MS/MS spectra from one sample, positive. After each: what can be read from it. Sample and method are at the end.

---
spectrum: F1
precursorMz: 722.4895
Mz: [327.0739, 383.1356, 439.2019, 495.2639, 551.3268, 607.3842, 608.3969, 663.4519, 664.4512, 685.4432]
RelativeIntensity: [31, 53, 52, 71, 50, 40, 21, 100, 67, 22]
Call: Unassigned. Eluted at 541 s.

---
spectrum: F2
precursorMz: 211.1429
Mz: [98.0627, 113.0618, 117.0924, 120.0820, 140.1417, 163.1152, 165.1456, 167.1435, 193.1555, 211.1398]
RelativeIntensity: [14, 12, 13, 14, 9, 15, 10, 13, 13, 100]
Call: No confident match or formula. Eluted at 401 s.

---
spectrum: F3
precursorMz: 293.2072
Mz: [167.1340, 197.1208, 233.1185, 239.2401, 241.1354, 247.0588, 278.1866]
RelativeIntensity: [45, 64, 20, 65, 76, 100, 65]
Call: No confident match or formula. Eluted at 361 s.

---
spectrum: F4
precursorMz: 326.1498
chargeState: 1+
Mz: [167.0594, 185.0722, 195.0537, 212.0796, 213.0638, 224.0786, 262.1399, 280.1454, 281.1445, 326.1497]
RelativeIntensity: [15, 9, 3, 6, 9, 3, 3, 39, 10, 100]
assignment: ["C11H7N2+", "C11H9N2O+", "C12H7N2O+", "C12H10N3O+", "C12H9N2O2+", null, null, "C17H18N3O+ (CH2O2 lost)", null, "C18H20N3O3+ (precursor)"]
Call: Likely formula C18H19N3O3 ([M+H]+, ion C18H20N3O3+). Estimated probability 0.94. Eluted at 317 s.
Candidates for C18H19N3O3 [M+H]+, with the chance of each: 12% CCC(C)C(NC(=O)c1cc2c(cn1)[nH]c1ccccc12)C(=O)O | 9% CCC(C)C(NC(=O)c1nccc2c1[nH]c1ccccc12)C(=O)O (in silico) | 5% CC(C)CC(NC(=O)c1cc2c(cn1)[nH]c1ccccc12)C(=O)O | 74% something else

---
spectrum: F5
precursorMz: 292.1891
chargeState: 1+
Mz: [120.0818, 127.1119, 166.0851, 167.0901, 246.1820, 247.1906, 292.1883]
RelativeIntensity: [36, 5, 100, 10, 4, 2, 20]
assignment: ["C8H10N+", "C8H15O+", "C9H12NO2+", null, "C16H24NO+ (CH2O2 lost)", null, "C17H26NO3+ (precursor)"]
Call: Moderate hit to Phe-C8:0, C(CCC)CCCC(=O)NC(Cc1ccccc1)C(=O)O; C17H25NO3 as [M+H]+. The formula is firmer than the structure. Eluted at 303 s.

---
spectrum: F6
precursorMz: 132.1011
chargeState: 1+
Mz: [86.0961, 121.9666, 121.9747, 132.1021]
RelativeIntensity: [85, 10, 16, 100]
assignment: ["C5H12N+ (CH2O2 lost)", null, null, "C6H14NO2+ (precursor)"]
Call: Likely formula C6H13NO2 ([M+H]+, ion C6H14NO2+). Class: Carboxylic acids and derivatives. Estimated probability 0.95. Eluted at 588 s.
Candidates for C6H13NO2 [M+H]+, with the chance of each: 30% Isoleucine, CCC(C)C(N)C(=O)O | 5% Leucine, CC(C)CC(N)C(=O)O | 65% something else

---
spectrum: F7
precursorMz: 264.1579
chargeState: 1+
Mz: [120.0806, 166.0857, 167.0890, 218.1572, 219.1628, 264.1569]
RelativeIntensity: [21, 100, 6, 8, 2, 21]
assignment: ["C8H10N+", "C9H12NO2+ (C6H10O lost)", null, null, null, "C15H22NO3+ (precursor)"]
Call: [M+H]+ of C15H21NO3. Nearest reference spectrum Phe-C6:0, CCCCCC(=O)NC(Cc1ccccc1)C(=O)O; the fit is partial, so an isomer is as likely. Eluted at 258 s.

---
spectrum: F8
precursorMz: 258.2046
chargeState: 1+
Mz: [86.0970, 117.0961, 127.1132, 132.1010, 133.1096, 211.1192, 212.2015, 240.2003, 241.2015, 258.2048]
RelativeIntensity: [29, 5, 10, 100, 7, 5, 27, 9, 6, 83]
assignment: ["C5H12N+", null, "C8H15O+", "C6H14NO2+", null, null, "C13H26NO+ (CH2O2 lost)", null, null, "C14H28NO3+ (precursor)"]
Call: Likely formula C14H27NO3 ([M+H]+, ion C14H28NO3+). Estimated probability 0.95. Eluted at 299 s.
Candidates for C14H27NO3 [M+H]+, with the chance of each: 14% Leu-C8:0, CCCCCCCC(=O)NC(CC(C)C)C(=O)O | 6% 3-methyl-2-(octanoylamino)pentanoic acid, CCCCCCCC(=O)NC(C(=O)O)C(C)CC (in silico) | 80% something else

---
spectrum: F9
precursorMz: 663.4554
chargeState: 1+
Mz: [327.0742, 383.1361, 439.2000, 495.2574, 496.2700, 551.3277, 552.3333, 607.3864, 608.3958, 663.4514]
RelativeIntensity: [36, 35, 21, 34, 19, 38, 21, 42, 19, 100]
assignment: ["C18H16O4P+", "C22H24O4P+", "C26H32O4P+", null, null, "C34H48O4P+", null, "C38H56O4P+ (C4H8 lost)", null, "C42H64O4P+ (precursor)"]
Call: Likely formula C42H63O4P ([M+H]+, ion C42H64O4P+). Class: Organic phosphoric acids and derivatives. Estimated probability 0.93. Eluted at 541 s.
Candidates for C42H63O4P [M+H]+, with the chance of each: 43% Tris(2,4-di-tert-butylphenyl)phosphate, CC(C)(C)c1ccc(OP(=O)(Oc2ccc(C(C)(C)C)cc2C(C)(C)C)Oc2ccc(C(C)(C)C)cc2C(C)(C)C)c(C(C)(C)C)c1 | 4% tris(2,6-ditert-butylphenyl) phosphate, CC(C)(C)c1cccc(C(C)(C)C)c1OP(=O)(Oc1c(C(C)(C)C)cccc1C(C)(C)C)Oc1c(C(C)(C)C)cccc1C(C)(C)C | 53% something else

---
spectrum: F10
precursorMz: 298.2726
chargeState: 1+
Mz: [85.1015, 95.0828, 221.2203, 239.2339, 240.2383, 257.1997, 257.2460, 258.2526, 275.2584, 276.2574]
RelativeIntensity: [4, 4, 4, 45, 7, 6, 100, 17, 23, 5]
assignment: [null, null, null, "C16H31O+ (C2H5NO lost)", null, null, "C16H33O2+ (C2H3N lost)", null, null, null]
Call: Composition C18H36NO2+; not identified further. Estimated probability 0.95. Eluted at 459 s.

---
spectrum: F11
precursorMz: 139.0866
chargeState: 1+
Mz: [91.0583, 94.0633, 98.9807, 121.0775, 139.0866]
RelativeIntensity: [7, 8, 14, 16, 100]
assignment: [null, "C6H8N+ (CH3NO lost)", null, "C7H9N2+ (H2O lost)", "C7H11N2O+ (precursor)"]
Call: Likely formula C7H10N2O ([M+H]+, ion C7H11N2O+). Estimated probability 0.90. Eluted at 289 s.
Candidates for C7H10N2O [M+H]+, with the chance of each: 9% (5-cyclopropyl-1H-imidazol-2-yl)methanol, OCc1ncc(C2CC2)[nH]1 | 6% 2-(1-oxidopiperidin-1-ium-4-ylidene)acetonitrile, N#CC=C1CC[NH+]([O-])CC1 | 4% (3-amino-5-methyl-4-pyridinyl)methanol, Cc1cncc(N)c1CO | 3% 2-amino-1-pyridin-3-ylethanol, NCC(O)c1cccnc1 | 78% something else

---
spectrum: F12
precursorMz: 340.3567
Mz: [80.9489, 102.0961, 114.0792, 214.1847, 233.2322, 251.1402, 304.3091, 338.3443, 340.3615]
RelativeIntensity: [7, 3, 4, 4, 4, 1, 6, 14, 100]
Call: Unknown. Eluted at 537 s.

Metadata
Sample origin: Staphylococcus lugdunensis
Instrument: maXis
Sample: material: bacterial culture supernatant extract; setting: healthy human skin isolate; medium: Tryptic Soy Broth; extract: methanol
Title: Staphylococcus healthy skin isolates
